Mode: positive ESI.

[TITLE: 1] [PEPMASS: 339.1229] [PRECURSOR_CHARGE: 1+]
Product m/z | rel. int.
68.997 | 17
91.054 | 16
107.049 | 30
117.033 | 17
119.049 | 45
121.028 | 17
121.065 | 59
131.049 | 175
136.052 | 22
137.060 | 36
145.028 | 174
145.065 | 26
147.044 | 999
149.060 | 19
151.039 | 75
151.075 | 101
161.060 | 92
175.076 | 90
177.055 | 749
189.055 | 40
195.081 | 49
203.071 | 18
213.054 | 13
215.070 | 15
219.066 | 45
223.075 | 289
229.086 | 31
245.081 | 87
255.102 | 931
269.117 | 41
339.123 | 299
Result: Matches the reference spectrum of Demethoxycurcumin. Formula C20H18O5, ion [M+H]+, structure COc1cc(C=CC(=O)CC(=O)C=Cc2ccc(O)cc2)ccc1O. Stereochemistry is not determined. RT = 8.2 min

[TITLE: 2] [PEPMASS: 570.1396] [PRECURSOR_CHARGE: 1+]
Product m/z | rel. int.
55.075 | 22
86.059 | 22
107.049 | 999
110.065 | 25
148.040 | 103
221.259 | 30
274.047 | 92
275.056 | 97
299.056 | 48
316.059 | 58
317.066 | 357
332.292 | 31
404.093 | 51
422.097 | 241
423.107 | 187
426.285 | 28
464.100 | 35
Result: Unassigned. RT = 9.1 min

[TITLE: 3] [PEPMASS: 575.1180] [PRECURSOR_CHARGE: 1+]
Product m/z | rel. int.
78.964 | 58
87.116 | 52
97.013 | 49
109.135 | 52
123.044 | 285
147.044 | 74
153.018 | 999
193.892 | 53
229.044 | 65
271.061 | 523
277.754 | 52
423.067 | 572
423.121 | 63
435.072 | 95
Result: Likely formula C30H22O12 ([M+H]+, ion C30H23O12+). RT = 8.1 min

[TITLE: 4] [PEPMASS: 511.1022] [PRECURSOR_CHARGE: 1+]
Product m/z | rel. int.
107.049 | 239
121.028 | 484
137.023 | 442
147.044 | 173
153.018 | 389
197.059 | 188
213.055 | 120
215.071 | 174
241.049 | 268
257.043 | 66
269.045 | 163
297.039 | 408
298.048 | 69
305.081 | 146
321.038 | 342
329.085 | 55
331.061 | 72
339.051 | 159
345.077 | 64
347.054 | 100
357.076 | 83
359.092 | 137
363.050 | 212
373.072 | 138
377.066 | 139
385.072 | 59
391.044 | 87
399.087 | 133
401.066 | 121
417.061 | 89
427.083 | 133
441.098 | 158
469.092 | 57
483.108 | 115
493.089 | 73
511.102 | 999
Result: Ion formula C29H19O9+; adduct and structure open. RT = 8.0 min

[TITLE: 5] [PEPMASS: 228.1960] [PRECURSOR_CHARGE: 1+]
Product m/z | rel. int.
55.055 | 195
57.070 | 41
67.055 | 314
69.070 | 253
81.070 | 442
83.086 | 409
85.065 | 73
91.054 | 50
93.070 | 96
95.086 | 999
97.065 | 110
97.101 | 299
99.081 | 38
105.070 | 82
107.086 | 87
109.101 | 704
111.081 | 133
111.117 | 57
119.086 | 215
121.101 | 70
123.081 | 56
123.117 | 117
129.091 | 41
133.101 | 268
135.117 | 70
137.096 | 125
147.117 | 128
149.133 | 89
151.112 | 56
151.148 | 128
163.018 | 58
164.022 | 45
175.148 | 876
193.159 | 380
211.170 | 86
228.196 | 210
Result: Ion formula C13H26NO2+; adduct and structure open. Likely class: Fatty Acyls. RT = 8.8 min

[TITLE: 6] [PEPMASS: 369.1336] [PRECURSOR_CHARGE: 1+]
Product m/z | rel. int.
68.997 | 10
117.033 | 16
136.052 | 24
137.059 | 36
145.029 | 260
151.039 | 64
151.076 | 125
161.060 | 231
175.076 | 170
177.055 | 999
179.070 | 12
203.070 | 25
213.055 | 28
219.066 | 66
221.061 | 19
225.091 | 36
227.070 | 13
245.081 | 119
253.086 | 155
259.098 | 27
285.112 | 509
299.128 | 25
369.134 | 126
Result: Level 2: curcumin | C21H20O6 | [M+H]+ | COc1cc(C=CC(=O)CC(=O)C=Cc2ccc(O)c(OC)c2)ccc1O Alternative with the same formula: COc1ccc(C=CC(=O)CC(=O)C=Cc2cccc(O)c2OC)cc1O. Class: Phenylpropanoids and polyketides > Diarylheptanoids. RT = 8.3 min

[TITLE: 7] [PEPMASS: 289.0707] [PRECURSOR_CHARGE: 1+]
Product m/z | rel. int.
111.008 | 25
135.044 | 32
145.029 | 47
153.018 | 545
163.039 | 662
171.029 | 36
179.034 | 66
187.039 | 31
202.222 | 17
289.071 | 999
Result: Eriodictyol, C15H12O6, [M+H]+, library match (level 2). SMILES O=C1CC(c2ccc(O)c(O)c2)Oc2cc(O)cc(O)c21 Alternative with the same formula: O=C1c2cc(O)cc(O)c2OCC1c1ccc(O)c(O)c1. Class: Phenylpropanoids and polyketides / Flavonoids. RT = 7.2 min

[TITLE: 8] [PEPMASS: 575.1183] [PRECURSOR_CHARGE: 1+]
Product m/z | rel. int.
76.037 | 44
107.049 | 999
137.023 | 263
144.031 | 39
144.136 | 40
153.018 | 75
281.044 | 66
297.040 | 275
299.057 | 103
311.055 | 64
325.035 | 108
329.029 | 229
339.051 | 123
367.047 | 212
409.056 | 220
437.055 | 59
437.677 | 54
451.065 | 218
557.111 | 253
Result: Likely formula C30H22O12 ([M+H]+, ion C30H23O12+). RT = 9.1 min

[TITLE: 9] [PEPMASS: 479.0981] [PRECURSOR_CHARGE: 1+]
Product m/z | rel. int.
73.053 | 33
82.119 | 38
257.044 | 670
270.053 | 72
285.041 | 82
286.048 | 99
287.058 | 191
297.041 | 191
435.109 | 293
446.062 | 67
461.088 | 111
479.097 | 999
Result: Likely formula C25H18O10 ([M+H]+, ion C25H19O10+). RT = 9.1 min.
Structure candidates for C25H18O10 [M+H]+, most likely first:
COc1cc(C2Oc3cc(O)c4c(=O)cc(-c5ccc(O)cc5)oc4c3OC2C(=O)O)ccc1O (in silico) 12%
COc1cc(C2Oc3cc4oc(-c5ccc(O)cc5)cc(=O)c4c(O)c3OC2C(=O)O)ccc1O (in silico) 9%
not listed 79%

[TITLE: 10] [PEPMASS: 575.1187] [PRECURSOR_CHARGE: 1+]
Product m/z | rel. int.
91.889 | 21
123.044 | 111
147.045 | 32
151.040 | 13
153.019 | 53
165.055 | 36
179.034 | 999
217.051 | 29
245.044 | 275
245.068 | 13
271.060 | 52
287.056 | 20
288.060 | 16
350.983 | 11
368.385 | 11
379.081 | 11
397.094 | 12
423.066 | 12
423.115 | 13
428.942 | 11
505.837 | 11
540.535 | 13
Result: Ion formula C30H23O12+; adduct and structure open. Likely class: Flavonoids. RT = 7.3 min

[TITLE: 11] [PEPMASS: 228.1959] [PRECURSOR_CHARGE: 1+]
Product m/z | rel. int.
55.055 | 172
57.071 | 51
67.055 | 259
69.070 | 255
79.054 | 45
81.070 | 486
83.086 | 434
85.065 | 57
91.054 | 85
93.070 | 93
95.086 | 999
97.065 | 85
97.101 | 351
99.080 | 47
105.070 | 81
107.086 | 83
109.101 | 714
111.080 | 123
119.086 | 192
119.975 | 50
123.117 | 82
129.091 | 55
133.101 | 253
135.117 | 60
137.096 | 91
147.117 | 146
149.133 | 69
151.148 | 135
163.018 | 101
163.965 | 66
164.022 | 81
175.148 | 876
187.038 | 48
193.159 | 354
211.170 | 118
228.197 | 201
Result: Ion formula C13H26NO2+; adduct and structure open. Likely class: Fatty Acyls. RT = 8.6 min

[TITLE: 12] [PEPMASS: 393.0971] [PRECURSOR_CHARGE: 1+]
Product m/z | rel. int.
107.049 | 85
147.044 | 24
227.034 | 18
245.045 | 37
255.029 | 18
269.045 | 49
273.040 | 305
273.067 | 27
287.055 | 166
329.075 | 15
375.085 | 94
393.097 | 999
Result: Ion formula probably C22H17O7+. RT = 7.7 min

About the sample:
Source: Eubacterium ramulus
Mass spectrometer: Q Exactive
Time: 72 h
Extract: methanol-water 1:1
Setting: anaerobic
Material: bacterial culture
Method: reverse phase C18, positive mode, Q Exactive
Medium: PBS 1x enriched with chemical compounds
Dataset: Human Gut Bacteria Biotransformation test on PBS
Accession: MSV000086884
